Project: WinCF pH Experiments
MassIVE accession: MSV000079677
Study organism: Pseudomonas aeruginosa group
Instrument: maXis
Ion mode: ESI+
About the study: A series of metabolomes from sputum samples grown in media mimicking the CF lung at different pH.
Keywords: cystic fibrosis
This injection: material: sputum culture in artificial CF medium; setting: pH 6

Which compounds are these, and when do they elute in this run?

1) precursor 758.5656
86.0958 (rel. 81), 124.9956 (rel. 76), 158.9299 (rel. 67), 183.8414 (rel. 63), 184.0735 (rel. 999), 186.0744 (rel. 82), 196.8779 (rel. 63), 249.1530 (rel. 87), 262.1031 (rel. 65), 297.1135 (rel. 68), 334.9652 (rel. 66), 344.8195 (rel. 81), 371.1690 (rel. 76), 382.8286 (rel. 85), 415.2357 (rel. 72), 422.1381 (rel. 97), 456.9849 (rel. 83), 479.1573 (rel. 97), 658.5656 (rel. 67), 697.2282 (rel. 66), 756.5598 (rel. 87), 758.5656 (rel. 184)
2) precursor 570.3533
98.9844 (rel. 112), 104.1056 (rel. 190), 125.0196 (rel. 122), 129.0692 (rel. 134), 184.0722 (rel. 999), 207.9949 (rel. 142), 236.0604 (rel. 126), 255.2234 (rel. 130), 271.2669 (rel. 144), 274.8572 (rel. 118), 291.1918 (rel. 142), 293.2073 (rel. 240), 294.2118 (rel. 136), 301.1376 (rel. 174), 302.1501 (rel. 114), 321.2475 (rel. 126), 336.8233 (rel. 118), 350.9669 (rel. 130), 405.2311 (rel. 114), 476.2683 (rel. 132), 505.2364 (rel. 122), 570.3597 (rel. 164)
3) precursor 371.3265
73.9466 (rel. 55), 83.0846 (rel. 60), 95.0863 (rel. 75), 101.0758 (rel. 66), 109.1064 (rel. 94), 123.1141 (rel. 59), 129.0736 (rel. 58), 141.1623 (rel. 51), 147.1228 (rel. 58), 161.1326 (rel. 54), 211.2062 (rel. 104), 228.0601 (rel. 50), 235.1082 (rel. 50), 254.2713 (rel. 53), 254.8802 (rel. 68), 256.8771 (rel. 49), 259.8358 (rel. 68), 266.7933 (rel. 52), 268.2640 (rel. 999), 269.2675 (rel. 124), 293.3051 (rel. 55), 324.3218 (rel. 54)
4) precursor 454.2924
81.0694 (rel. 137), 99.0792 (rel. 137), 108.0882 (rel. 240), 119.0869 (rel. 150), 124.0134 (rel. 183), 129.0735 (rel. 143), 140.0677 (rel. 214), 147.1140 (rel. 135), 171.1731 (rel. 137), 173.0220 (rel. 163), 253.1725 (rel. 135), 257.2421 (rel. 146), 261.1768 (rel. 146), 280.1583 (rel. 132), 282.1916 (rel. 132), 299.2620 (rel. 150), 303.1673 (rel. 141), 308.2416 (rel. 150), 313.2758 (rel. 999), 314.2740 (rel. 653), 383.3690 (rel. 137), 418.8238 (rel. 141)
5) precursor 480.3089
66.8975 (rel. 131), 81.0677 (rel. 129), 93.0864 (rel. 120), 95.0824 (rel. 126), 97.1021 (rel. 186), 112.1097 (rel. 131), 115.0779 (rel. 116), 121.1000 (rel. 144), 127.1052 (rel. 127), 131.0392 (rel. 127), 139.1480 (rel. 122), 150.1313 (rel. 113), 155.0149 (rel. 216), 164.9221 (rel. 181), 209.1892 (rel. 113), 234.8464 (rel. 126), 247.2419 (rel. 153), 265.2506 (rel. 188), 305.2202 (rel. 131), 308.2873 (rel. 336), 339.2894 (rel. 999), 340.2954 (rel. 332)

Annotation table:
1 (758.5656): [M+H]+ of PC 34:2, C42H80NO8P (rule-based lipid annotation). Observed at 7.1 min.
Annotated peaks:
  m/z 297.1135 C18H17O4+
  m/z 262.1031 C7H21NO7P+
  m/z 86.0958 C5H12N+
2 (570.3533): lysophosphatidylcholine; LPC 22:5; C30H52NO7P; [M+H]+. Observed at 6.9 min.
Annotated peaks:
  m/z 570.3597 C30H53NO7P+ (precursor)
  m/z 476.2683 C27H41O5P+•
  m/z 302.1501 C14H25NO4P+
  m/z 129.0692 C10H9+
  m/z 98.9844 H4O4P+
3 (371.3265): Composition C21H43N2O3+; not identified further. Observed at 6.1 min.
Annotated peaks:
  m/z 268.2640 C17H34NO+
  m/z 211.2062 C14H27O+
  m/z 161.1326 C12H17+
  m/z 95.0863 C7H11+
  m/z 83.0846 C6H11+
4 (454.2924): lysophosphatidylethanolamine; LPE 16:0; C21H44NO7P; [M+H]+. Observed at 6.6 min.
Annotated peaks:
  m/z 171.1731 C11H23O+
  m/z 81.0694 C6H9+
5 (480.3089): [M+H]+ of LPE 18:1, C23H46NO7P (rule-based lipid annotation). Observed at 6.8 min.
Annotated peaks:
  m/z 339.2894 C21H39O3+
  m/z 265.2506 C18H33O+
  m/z 247.2419 C18H31+
  m/z 209.1892 C14H25O+
  m/z 139.1480 C10H19+
  m/z 121.1000 C9H13+
  m/z 97.1021 C7H13+
